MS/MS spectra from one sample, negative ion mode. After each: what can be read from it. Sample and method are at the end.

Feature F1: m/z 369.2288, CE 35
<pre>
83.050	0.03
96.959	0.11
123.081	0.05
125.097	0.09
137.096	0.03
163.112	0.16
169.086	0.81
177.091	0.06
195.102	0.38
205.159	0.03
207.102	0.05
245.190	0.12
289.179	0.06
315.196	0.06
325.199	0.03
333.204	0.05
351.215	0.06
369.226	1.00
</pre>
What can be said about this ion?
Level 3: C20H34O6 | [M-H]- | TXB2 or isomer | CCCCCC(O)C=CC1OC(O)CC(O)C1CC=CCCCC(=O)O. (Lipids and lipid-like molecules > Fatty Acyls). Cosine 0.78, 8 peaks. RT = 563 s.
Peak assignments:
  125.097 C8H13O-
  163.112 C11H15O-
  169.086 C9H13O3-
  177.091 C11H13O2-
  195.102 C11H15O3-
  245.190 C17H25O-
  289.179 C18H25O3-
  315.196 C20H27O3-
  325.199 C18H29O5-
  333.204 C20H29O4-
  369.226 C20H33O6- precursor

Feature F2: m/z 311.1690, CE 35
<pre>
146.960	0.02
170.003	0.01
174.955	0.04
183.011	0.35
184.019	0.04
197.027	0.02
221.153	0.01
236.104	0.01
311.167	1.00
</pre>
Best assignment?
The ion is C17H27O3S-. Class: Benzene and substituted derivatives. Confidence 1.00. RT = 564 s.
Peak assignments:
  183.011 C8H7O3S-
  184.019 C8H8O3S-•
  197.027 C9H9O3S-
  221.153 C14H21O2-
  311.167 C17H27O3S- precursor

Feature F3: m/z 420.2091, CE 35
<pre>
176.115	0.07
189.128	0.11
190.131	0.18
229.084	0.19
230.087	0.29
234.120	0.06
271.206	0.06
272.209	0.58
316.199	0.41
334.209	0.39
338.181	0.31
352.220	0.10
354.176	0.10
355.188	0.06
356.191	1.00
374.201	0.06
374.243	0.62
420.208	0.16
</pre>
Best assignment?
Unassigned. RT = 566 s

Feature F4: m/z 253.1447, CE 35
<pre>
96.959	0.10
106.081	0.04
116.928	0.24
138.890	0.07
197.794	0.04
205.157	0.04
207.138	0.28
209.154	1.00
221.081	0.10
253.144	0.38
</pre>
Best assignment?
The ion is C14H21O4-. Confidence 1.00. RT = 566 s.
Peak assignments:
  207.138 C13H19O2-
  209.154 C13H21O2-
  253.144 C14H21O4- precursor

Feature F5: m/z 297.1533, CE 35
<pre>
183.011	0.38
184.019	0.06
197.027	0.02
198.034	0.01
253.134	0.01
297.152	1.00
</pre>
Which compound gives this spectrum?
Likely formula C16H26O3S ([M-H]-, ion C16H25O3S-). Class: Benzene and substituted derivatives. Confidence 0.99. RT = 568 s.
Candidates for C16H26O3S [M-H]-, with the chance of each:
  4-decan-3-ylbenzenesulfonic acid, CCCCCCCC(CC)c1ccc(S(=O)(=O)O)cc1 0.19
  4-decan-2-ylbenzenesulfonic acid, CCCCCCCCC(C)c1ccc(S(=O)(=O)O)cc1 0.07
  4-decylbenzenesulfonic acid, CCCCCCCCCCc1ccc(S(=O)(=O)O)cc1 0.05
  4-decan-5-ylbenzenesulfonic acid, CCCCCC(CCCC)c1ccc(S(=O)(=O)O)cc1 0.04
  C10-LAS, CCCCCCC(CCC)c1ccc(S(=O)(=O)O)cc1 0.04
  something else 0.61
Peak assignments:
  183.011 C8H7O3S-
  184.019 C8H8O3S-•
  197.027 C9H9O3S-
  297.152 C16H25O3S- precursor

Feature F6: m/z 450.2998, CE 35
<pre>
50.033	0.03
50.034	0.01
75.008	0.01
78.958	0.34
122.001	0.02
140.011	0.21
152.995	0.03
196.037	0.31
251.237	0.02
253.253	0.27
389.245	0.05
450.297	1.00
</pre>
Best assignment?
The ion is C22H45NO6P-. Class: Glycerophospholipids. Confidence 1.00. RT = 568 s.
Peak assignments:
  78.958 O3P-
  122.001 C2H5NO3P-
  140.011 C2H7NO4P-
  152.995 C3H6O5P-
  196.037 C5H11NO5P-
  251.237 C17H31O-
  253.253 C17H33O-
  389.245 C20H38O5P-
  450.297 C22H45NO6P- precursor

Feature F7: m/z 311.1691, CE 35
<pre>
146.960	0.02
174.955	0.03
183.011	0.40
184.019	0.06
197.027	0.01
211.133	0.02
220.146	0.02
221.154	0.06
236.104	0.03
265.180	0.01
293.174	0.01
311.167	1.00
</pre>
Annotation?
The ion is C17H27O3S-. Class: Benzene and substituted derivatives. Confidence 1.00. RT = 568 s.
Peak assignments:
  183.011 C8H7O3S-
  184.019 C8H8O3S-•
  211.133 C12H19O3-
  221.154 C14H21O2-
  311.167 C17H27O3S- precursor

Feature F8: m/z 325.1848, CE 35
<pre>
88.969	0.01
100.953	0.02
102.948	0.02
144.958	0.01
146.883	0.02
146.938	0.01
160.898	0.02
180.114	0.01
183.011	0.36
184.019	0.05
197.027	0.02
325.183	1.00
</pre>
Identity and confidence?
Likely formula C18H30O3S ([M-H]-, ion C18H29O3S-). Class: Benzene and substituted derivatives. Confidence 0.95. RT = 569 s.
Candidates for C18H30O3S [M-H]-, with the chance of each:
  4-dodecan-2-ylbenzenesulfonic acid, CCCCCCCCCCC(C)c1ccc(S(=O)(=O)O)cc1 0.24
  4-dodecan-3-ylbenzenesulfonic acid, CCCCCCCCCC(CC)c1ccc(S(=O)(=O)O)cc1 0.23
  Dodecylbenzenesulfonic acid, CCCCCCCCCCCCc1ccc(S(=O)(=O)O)cc1 0.05
  something else 0.48
Peak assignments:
  183.011 C8H7O3S-
  184.019 C8H8O3S-•
  197.027 C9H9O3S-
  325.183 C18H29O3S- precursor

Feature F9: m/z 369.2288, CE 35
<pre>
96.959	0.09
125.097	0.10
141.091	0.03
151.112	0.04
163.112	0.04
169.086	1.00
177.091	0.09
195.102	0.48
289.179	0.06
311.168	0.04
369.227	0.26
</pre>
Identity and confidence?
[M-H]- of TXB2 (C20H34O6); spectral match. CCCCCC(O)C=CC1OC(O)CC(O)C1CC=CCCCC(=O)O. (Fatty Acyls). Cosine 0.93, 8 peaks. RT = 569 s.
Peak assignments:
  125.097 C8H13O- from *C=CC(O)CCCCC
  141.091 C8H13O2-
  151.112 C10H15O-
  169.086 C9H13O3-
  177.091 C11H13O2-
  195.102 C11H15O3-
  289.179 C18H25O3-
  369.227 C20H33O6- precursor

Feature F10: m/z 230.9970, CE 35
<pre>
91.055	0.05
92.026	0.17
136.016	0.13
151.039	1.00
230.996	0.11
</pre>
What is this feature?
Likely formula C8H8O6S ([M-H]-, ion C8H7O6S-). Confidence 1.00. RT = 569 s.
Candidates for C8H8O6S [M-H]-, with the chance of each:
  methyl-4-hydroxybenzoate O-sulfate, COC(=O)c1ccc(OS(=O)(=O)O)cc1 0.49
  Vanillin-4-sulfate, COc1cc(C=O)ccc1OS(=O)(=O)O 0.04
  COC(=O)c1cccc(OS(=O)(=O)O)c1 (in silico) 0.03
  something else 0.44
Peak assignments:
  91.055 C7H7-
  92.026 C6H4O-•
  136.016 C7H4O3-•
  151.039 C8H7O3-
  230.996 C8H7O6S- precursor

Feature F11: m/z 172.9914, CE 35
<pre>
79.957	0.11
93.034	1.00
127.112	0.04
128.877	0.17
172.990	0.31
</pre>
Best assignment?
Likely formula C6H6O4S ([M-H]-, ion C6H5O4S-). Confidence 0.85. RT = 570 s.
Candidates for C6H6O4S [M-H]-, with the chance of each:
  O-phenolsulfonic acid, O=S(=O)(O)c1ccccc1O 0.16
  Phenylsulfate, O=S(=O)(O)Oc1ccccc1 0.09
  m-Phenolsulfonic acid, O=S(=O)(O)c1cccc(O)c1 0.08
  Phenolsulfonic acid, O=S(=O)(O)c1ccc(O)cc1 0.05
  something else 0.62
Peak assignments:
  93.034 C6H5O-
  172.990 C6H5O4S- precursor

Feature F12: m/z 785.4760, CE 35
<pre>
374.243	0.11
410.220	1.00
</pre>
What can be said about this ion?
Unknown. RT = 572 s

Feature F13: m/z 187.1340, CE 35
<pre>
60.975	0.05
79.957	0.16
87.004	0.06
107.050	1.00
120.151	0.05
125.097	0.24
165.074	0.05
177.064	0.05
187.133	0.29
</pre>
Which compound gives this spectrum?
The ion is C10H19O3-. Confidence 0.99. RT = 572 s.
Peak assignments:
  107.050 C7H7O-
  125.097 C8H13O-
  187.133 C10H19O3- precursor

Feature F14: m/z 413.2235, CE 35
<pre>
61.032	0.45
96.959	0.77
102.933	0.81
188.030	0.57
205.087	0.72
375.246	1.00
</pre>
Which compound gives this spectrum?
No confident match or formula. RT = 573 s

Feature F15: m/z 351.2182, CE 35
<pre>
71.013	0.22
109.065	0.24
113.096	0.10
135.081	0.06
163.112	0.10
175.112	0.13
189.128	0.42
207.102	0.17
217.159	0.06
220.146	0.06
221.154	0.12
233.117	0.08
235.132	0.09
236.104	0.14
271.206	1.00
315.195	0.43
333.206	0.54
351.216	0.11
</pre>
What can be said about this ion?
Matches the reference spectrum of Prostaglandin E2. Formula C20H32O5, ion [M-H]-, structure CCCCCC(O)C=CC1C(O)CC(=O)C1CC=CCCCC(=O)O. Ambiguous: prostaglandin h2 (CCCCCC(O)C=CC1C2CC(OO2)C1CC=CCCCC(=O)O) fits too. Belongs to Lipids and lipid-like molecules > Fatty Acyls. RT = 573 s.
Peak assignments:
  109.065 C7H9O-
  113.096 C7H13O-
  135.081 C9H11O-
  163.112 C11H15O-
  175.112 C12H15O-
  189.128 C13H17O-
  207.102 C12H15O3-
  217.159 C15H21O-
  233.117 C14H17O3-
  235.132 C14H19O3-
  271.206 C19H27O-
  315.195 C20H27O3-
  333.206 C20H29O4-
  351.216 C20H31O5- precursor

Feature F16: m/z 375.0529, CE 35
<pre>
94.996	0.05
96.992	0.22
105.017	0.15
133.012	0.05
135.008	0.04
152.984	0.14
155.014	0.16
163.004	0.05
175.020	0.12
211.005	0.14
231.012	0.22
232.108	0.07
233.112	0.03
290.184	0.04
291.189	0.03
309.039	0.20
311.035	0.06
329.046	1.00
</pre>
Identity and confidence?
No annotation. RT = 574 s

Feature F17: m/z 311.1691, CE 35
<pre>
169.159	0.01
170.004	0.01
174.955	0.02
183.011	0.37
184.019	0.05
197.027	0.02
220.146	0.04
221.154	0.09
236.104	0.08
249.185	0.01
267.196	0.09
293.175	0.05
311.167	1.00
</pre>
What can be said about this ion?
The ion is C17H27O3S-. Class: Benzene and substituted derivatives. Confidence 1.00. RT = 574 s.
Peak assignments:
  183.011 C8H7O3S-
  184.019 C8H8O3S-•
  197.027 C9H9O3S-
  221.154 C14H21O2-
  267.196 C16H27O3-
  311.167 C17H27O3S- precursor

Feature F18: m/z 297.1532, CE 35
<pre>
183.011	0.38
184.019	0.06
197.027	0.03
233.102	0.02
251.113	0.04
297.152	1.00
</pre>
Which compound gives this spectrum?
Likely formula C16H26O3S ([M-H]-, ion C16H25O3S-). Class: Benzene and substituted derivatives. Confidence 1.00. RT = 574 s.
Candidates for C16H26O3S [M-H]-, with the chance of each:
  4-decan-3-ylbenzenesulfonic acid, CCCCCCCC(CC)c1ccc(S(=O)(=O)O)cc1 0.07
  4-decan-2-ylbenzenesulfonic acid, CCCCCCCCC(C)c1ccc(S(=O)(=O)O)cc1 0.06
  4-decylbenzenesulfonic acid, CCCCCCCCCCc1ccc(S(=O)(=O)O)cc1 0.04
  something else 0.83
Peak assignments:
  183.011 C8H7O3S-
  184.019 C8H8O3S-•
  197.027 C9H9O3S-
  297.152 C16H25O3S- precursor

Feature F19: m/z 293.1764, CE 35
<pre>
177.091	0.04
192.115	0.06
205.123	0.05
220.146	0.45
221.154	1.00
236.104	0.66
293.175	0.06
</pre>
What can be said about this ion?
Unassigned. RT = 576 s

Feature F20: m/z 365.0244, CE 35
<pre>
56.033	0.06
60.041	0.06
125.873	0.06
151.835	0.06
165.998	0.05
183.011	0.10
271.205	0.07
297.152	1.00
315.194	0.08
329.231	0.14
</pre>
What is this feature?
No confident match or formula. RT = 576 s

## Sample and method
Organism: Homo sapiens
Acquired on: Thermo Fusion Tribrid Orbitrap
Preparation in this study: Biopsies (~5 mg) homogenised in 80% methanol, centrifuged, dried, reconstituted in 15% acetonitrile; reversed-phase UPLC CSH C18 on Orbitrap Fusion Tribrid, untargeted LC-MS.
Sample: treatment: none (non-IBD control); material: colon biopsy; clinical group: non-IBD control; chromatography: Reversed phase; ACQUITY UPLC CSH C18 (100 x 1 mm, 1.7 um); factor: Control
Project: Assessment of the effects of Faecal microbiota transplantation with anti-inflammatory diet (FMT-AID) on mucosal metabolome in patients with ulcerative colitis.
